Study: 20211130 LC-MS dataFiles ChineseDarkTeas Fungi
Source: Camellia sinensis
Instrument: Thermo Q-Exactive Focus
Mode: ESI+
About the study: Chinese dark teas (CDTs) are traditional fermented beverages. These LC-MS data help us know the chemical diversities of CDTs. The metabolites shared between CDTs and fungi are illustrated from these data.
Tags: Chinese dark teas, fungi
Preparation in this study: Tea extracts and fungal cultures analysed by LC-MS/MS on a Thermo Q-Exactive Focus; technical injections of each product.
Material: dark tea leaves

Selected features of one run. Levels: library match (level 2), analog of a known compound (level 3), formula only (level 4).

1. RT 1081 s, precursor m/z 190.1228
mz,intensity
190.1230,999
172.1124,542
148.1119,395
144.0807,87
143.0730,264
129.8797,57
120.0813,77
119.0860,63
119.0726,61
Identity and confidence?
Ion C12H16NO+, likely [M+H]+ of C12H15NO; structure open. (p = 0.89).
Peaks:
190.1230 C12H16NO+ precursor
172.1124 C12H14N+ (loss of H2O)
148.1119 C10H14N+ (loss of C2H2O)
144.0807 C10H10N+ (loss of C2H6O)
143.0730 C10H9N+•
120.0813 C8H10N+ (loss of C4H6O)
119.0860 C9H11+ (loss of C3H5NO)
119.0726 C8H9N+•

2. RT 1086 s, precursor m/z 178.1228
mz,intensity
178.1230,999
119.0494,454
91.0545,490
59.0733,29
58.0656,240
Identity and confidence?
The ion is C11H16NO+. (p = 1.00).
Ranked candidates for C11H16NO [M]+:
(3-formylphenyl)methyl-trimethylazanium, C[N+](C)(C)Cc1cccc(C=O)c1, p=0.34
(2-formylphenyl)methyl-trimethylazanium, C[N+](C)(C)Cc1ccccc1C=O, p=0.27
trimethyl(phenacyl)azanium, C[N+](C)(C)CC(=O)c1ccccc1, p=0.16
(4-formylphenyl)methyl-trimethylazanium, C[N+](C)(C)Cc1ccc(C=O)cc1, p=0.04
none of these, p=0.19
Peaks:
178.1230 C11H16NO+ precursor
119.0494 C8H7O+ (loss of C3H9N)
91.0545 C7H7+ (loss of C4H9NO)
58.0656 C3H8N+

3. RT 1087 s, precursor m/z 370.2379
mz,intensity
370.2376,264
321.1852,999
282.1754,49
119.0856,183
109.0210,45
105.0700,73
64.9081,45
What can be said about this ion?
The ion is C23H32NO3+. (p = 0.99).
Peaks:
370.2376 C23H32NO3+ precursor
321.1852 C22H25O2+ (loss of CH7NO)
119.0856 C9H11+
105.0700 C8H9+

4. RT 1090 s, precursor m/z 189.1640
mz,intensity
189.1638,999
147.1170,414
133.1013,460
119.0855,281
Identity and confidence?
The ion is C14H21+. (p = 1.00).
Peaks:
189.1638 C14H21+ precursor
147.1170 C11H15+ (loss of C3H6)
133.1013 C10H13+ (loss of C4H8)
119.0855 C9H11+ (loss of C5H10)

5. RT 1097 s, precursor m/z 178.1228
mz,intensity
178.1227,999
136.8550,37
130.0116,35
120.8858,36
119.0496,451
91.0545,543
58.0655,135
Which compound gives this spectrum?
The ion is C11H16NO+. (p = 1.00).
Ranked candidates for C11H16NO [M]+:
(3-formylphenyl)methyl-trimethylazanium, C[N+](C)(C)Cc1cccc(C=O)c1, p=0.34
(2-formylphenyl)methyl-trimethylazanium, C[N+](C)(C)Cc1ccccc1C=O, p=0.27
trimethyl(phenacyl)azanium, C[N+](C)(C)CC(=O)c1ccccc1, p=0.16
(4-formylphenyl)methyl-trimethylazanium, C[N+](C)(C)Cc1ccc(C=O)cc1, p=0.04
none of these, p=0.19
Peaks:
178.1227 C11H16NO+ precursor
119.0496 C8H7O+ (loss of C3H9N)
91.0545 C7H7+ (loss of C4H9NO)
58.0655 C3H8N+

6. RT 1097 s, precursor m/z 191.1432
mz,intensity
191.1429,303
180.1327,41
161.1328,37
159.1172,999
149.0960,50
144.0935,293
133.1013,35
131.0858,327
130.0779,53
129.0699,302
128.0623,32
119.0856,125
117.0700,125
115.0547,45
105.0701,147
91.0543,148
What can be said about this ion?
The ion is C13H19O+. (p = 1.00).
Peaks:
191.1429 C13H19O+ precursor
159.1172 C12H15+ (loss of CH4O)
149.0960 C10H13O+ (loss of C3H6)
144.0935 C11H12+•
131.0858 C10H11+ (loss of C3H8O)
129.0699 C10H9+ (loss of C3H10O)
119.0856 C9H11+ (loss of C4H8O)
117.0700 C9H9+ (loss of C4H10O)
105.0701 C8H9+ (loss of C5H10O)
91.0543 C7H7+

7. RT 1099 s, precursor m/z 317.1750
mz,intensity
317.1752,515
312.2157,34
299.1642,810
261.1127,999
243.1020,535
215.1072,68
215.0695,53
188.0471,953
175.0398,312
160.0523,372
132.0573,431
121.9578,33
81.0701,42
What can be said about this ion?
Ion C19H25O4+, likely [M+H]+ of C19H24O4; structure open. (p = 0.96).
Peaks:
317.1752 C19H25O4+ precursor
299.1642 C19H23O3+ (loss of H2O)
261.1127 C15H17O4+ (loss of C4H8)
243.1020 C15H15O3+ (loss of C4H10O)
215.1072 C14H15O2+
188.0471 C11H8O3+•
175.0398 C10H7O3+
160.0523 C10H8O2+•
132.0573 C9H8O+•
81.0701 C6H9+

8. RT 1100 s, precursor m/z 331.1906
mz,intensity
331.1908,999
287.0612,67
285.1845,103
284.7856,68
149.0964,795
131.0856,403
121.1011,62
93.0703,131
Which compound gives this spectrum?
Ion C20H27O4+, likely [M+H]+ of C20H26O4; structure open. (p = 0.72).
Peaks:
331.1908 C20H27O4+ precursor
285.1845 C19H25O2+ (loss of CH2O2)
149.0964 C10H13O+
131.0856 C10H11+
121.1011 C9H13+
93.0703 C7H9+

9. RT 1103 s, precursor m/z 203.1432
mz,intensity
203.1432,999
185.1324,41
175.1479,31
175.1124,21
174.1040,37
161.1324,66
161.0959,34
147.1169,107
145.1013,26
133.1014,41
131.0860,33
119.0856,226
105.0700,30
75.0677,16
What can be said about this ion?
The ion is C14H19O+. (p = 1.00).
Peaks:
203.1432 C14H19O+ precursor
185.1324 C14H17+ (loss of H2O)
175.1479 C13H19+ (loss of CO)
175.1124 C12H15O+ (loss of C2H4)
174.1040 C12H14O+•
161.1324 C12H17+ (loss of C2H2O)
161.0959 C11H13O+ (loss of C3H6)
147.1169 C11H15+ (loss of C3H4O)
145.1013 C11H13+ (loss of C3H6O)
133.1014 C10H13+ (loss of C4H6O)
131.0860 C10H11+ (loss of C4H8O)
119.0856 C9H11+ (loss of C5H8O)
105.0700 C8H9+ (loss of C6H10O)

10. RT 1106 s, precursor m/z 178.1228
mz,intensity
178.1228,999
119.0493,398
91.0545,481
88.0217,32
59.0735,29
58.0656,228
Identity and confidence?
The ion is C11H16NO+. (p = 1.00).
Ranked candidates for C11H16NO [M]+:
(3-formylphenyl)methyl-trimethylazanium, C[N+](C)(C)Cc1cccc(C=O)c1, p=0.34
(2-formylphenyl)methyl-trimethylazanium, C[N+](C)(C)Cc1ccccc1C=O, p=0.27
trimethyl(phenacyl)azanium, C[N+](C)(C)CC(=O)c1ccccc1, p=0.16
(4-formylphenyl)methyl-trimethylazanium, C[N+](C)(C)Cc1ccc(C=O)cc1, p=0.04
none of these, p=0.19
Peaks:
178.1228 C11H16NO+ precursor
119.0493 C8H7O+ (loss of C3H9N)
91.0545 C7H7+ (loss of C4H9NO)
58.0656 C3H8N+

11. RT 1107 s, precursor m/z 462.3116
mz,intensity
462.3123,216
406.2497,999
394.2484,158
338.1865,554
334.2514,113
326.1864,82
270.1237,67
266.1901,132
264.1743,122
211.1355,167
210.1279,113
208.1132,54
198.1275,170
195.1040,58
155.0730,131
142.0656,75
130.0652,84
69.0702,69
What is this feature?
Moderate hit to echinulin, C=CC(C)(C)c1[nH]c2c(CC=C(C)C)cc(CC=C(C)C)cc2c1CC1NC(=O)C(C)NC1=O; C29H39N3O2 as [M+H]+. The formula is firmer than the structure.
Peaks:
462.3123 C29H40N3O2+ precursor
406.2497 C25H32N3O2+ (loss of C4H8)
338.1865 C20H24N3O2+
326.1864 C19H24N3O2+
270.1237 C15H16N3O2+
266.1901 C19H24N+
264.1743 C19H22N+
211.1355 C15H17N+•
210.1279 C15H16N+
208.1132 C15H14N+
198.1275 C14H16N+
155.0730 C11H9N+•
142.0656 C10H8N+
130.0652 C9H8N+

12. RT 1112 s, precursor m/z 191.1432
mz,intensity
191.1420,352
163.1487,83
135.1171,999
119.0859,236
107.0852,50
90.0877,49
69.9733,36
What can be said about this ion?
The ion is C13H19O+. (p = 1.00).
Peaks:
191.1420 C13H19O+ precursor
163.1487 C12H19+ (loss of CO)
135.1171 C10H15+ (loss of C3H4O)
119.0859 C9H11+ (loss of C4H8O)
107.0852 C8H11+ (loss of C5H8O)

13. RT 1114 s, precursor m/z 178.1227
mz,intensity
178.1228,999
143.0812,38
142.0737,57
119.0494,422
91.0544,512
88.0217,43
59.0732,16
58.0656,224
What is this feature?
The ion is C11H16NO+. (p = 1.00).
Ranked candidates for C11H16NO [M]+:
(3-formylphenyl)methyl-trimethylazanium, C[N+](C)(C)Cc1cccc(C=O)c1, p=0.34
(2-formylphenyl)methyl-trimethylazanium, C[N+](C)(C)Cc1ccccc1C=O, p=0.27
trimethyl(phenacyl)azanium, C[N+](C)(C)CC(=O)c1ccccc1, p=0.16
(4-formylphenyl)methyl-trimethylazanium, C[N+](C)(C)Cc1ccc(C=O)cc1, p=0.04
none of these, p=0.19
Peaks:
178.1228 C11H16NO+ precursor
119.0494 C8H7O+ (loss of C3H9N)
91.0544 C7H7+ (loss of C4H9NO)
58.0656 C3H8N+

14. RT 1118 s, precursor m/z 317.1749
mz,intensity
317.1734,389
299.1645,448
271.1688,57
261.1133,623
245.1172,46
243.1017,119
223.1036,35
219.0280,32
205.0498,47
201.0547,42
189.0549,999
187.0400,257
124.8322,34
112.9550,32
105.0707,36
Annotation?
Ion C19H25O4+, likely [M+H]+ of C19H24O4; structure open. (p = 0.92).
Ranked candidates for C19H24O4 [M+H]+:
CCCC(O)C1C=Cc2c(cc(CC=C(C)C)c(O)c2C=O)O1, p=0.22
CC(C)=CCc1cc(C=CC(=O)O)cc2c1OC(C(C)(C)O)C2, p=0.06
CC(C)=CCc1cc(C=CC(=O)O)cc2c1OC(C)(C)C(O)C2, p=0.03
none of these, p=0.69
Peaks:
317.1734 C19H25O4+ precursor
299.1645 C19H23O3+ (loss of H2O)
261.1133 C15H17O4+ (loss of C4H8)
245.1172 C15H17O3+ (loss of C4H8O)
243.1017 C15H15O3+ (loss of C4H10O)
205.0498 C11H9O4+
201.0547 C12H9O3+
189.0549 C11H9O3+
187.0400 C11H7O3+

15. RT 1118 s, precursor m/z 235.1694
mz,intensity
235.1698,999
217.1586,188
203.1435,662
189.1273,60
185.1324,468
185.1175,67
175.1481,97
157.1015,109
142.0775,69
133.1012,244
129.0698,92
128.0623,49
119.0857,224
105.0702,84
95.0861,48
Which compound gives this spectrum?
The ion is C15H23O2+. (p = 1.00).
Peaks:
235.1698 C15H23O2+ precursor
217.1586 C15H21O+ (loss of H2O)
203.1435 C14H19O+ (loss of CH4O)
189.1273 C13H17O+ (loss of C2H6O)
185.1324 C14H17+ (loss of CH6O2)
175.1481 C13H19+ (loss of C2H4O2)
157.1015 C12H13+ (loss of C3H10O2)
133.1012 C10H13+
129.0698 C10H9+
119.0857 C9H11+
105.0702 C8H9+
95.0861 C7H11+

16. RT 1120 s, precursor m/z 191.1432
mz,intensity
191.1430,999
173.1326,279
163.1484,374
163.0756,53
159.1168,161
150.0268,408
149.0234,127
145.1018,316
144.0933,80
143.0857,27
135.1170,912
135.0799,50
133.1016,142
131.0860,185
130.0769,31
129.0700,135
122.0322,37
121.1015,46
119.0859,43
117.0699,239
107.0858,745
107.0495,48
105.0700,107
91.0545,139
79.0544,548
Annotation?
The ion is C13H19O+. (p = 1.00).
Peaks:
191.1430 C13H19O+ precursor
173.1326 C13H17+ (loss of H2O)
163.1484 C12H19+ (loss of CO)
159.1168 C12H15+ (loss of CH4O)
145.1018 C11H13+ (loss of C2H6O)
135.1170 C10H15+ (loss of C3H4O)
135.0799 C9H11O+ (loss of C4H8)
133.1016 C10H13+ (loss of C3H6O)
131.0860 C10H11+ (loss of C3H8O)
129.0700 C10H9+ (loss of C3H10O)
121.1015 C9H13+ (loss of C4H6O)
119.0859 C9H11+ (loss of C4H8O)
117.0699 C9H9+ (loss of C4H10O)
107.0858 C8H11+ (loss of C5H8O)
107.0495 C7H7O+ (loss of C6H12)
105.0700 C8H9+ (loss of C5H10O)
91.0545 C7H7+
79.0544 C6H7+

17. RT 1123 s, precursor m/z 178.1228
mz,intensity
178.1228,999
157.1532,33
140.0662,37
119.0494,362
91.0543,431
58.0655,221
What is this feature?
Ion C11H16NO+, likely [M+H]+ of C11H15NO; structure open. (p = 0.94).
Peaks:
178.1228 C11H16NO+ precursor
119.0494 C8H7O+ (loss of C3H9N)
91.0543 C7H7+ (loss of C4H9NO)
58.0655 C3H8N+

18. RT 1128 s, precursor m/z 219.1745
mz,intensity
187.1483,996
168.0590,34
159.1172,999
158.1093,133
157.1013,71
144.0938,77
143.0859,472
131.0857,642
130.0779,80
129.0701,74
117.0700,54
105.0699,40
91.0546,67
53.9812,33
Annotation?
The ion is C15H23O+. (p = 1.00).
Peaks:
187.1483 C14H19+ (loss of CH4O)
159.1172 C12H15+ (loss of C3H8O)
158.1093 C12H14+•
157.1013 C12H13+ (loss of C3H10O)
131.0857 C10H11+ (loss of C5H12O)
117.0700 C9H9+
105.0699 C8H9+
91.0546 C7H7+
